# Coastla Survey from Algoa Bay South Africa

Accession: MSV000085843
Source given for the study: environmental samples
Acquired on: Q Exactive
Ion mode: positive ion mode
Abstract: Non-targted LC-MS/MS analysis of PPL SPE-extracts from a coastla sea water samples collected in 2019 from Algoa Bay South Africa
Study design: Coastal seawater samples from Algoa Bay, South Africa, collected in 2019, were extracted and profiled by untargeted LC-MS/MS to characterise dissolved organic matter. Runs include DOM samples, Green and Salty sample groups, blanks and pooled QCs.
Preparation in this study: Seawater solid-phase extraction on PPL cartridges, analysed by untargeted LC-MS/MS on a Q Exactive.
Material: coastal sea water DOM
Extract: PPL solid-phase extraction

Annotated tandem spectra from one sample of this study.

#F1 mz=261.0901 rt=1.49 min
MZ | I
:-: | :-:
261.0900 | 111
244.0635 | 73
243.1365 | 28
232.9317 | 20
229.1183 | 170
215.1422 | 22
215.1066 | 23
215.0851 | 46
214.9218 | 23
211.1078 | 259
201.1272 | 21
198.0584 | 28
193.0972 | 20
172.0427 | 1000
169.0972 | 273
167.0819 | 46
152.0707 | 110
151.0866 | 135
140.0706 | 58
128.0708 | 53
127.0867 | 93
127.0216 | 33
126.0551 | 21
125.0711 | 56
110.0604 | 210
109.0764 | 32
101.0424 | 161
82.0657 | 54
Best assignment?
Fragments: 172.0427 C7H10NO2S+, 169.0972 C8H13N2O2+. Ion formula C10H17N2O4S+; adduct and structure open. Confidence 0.91.

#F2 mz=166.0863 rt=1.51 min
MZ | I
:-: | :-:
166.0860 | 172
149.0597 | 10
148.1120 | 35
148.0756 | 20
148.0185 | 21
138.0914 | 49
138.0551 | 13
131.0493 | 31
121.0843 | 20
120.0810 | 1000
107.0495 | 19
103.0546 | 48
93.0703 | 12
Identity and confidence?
Fragments: 138.0914 C8H12NO+, 120.0810 C8H10N+, 103.0546 C8H7+. Ion formula C9H12NO2+; adduct and structure open. Likely class: Carboxylic acids and derivatives. Confidence 1.00.

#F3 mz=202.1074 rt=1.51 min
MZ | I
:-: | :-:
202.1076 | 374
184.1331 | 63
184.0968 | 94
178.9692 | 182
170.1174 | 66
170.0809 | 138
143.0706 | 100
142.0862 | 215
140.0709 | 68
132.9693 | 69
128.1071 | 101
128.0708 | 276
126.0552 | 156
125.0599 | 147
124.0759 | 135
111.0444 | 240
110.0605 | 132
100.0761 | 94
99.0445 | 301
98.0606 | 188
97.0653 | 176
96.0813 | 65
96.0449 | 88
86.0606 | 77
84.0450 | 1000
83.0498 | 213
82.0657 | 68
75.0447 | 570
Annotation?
Assigned ions: 142.0862 C7H12NO2+, 128.0708 C6H10NO2+, 111.0444 C6H7O2+, 99.0445 C5H7O2+, 84.0450 C4H6NO+, 75.0447 C3H7O2+. Ion formula C9H16NO4+; adduct and structure open. Confidence 1.00.

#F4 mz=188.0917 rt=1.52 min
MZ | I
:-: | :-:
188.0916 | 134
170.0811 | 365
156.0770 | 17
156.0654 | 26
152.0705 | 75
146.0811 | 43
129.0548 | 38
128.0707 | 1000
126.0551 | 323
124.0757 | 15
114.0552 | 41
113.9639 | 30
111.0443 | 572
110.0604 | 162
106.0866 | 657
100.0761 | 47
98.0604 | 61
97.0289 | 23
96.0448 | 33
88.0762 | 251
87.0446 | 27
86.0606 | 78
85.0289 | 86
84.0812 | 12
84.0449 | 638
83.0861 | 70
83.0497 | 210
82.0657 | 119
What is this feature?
Assigned ions: 170.0811 C8H12NO3+, 128.0707 C6H10NO2+, 126.0551 C6H8NO2+, 111.0443 C6H7O2+, 106.0866 C4H12NO2+, 84.0449 C4H6NO+. Ion formula C8H14NO4+; adduct and structure open. May be an in-source fragment. Confidence 1.00.

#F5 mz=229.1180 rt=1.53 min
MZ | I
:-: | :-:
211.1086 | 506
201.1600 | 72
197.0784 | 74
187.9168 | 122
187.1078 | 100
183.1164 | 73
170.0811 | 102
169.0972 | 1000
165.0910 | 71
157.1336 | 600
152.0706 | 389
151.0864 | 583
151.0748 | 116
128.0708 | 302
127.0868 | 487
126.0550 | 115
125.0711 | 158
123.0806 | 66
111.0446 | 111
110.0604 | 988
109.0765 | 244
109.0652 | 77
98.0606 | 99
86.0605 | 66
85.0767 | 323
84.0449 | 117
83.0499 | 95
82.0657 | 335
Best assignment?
Assigned ions: 169.0972 C8H13N2O2+, 157.1336 C8H17N2O+, 151.0864 C8H11N2O+, 110.0604 C6H8NO+. Ion formula C10H17N2O4+; adduct and structure open. Confidence 1.00.
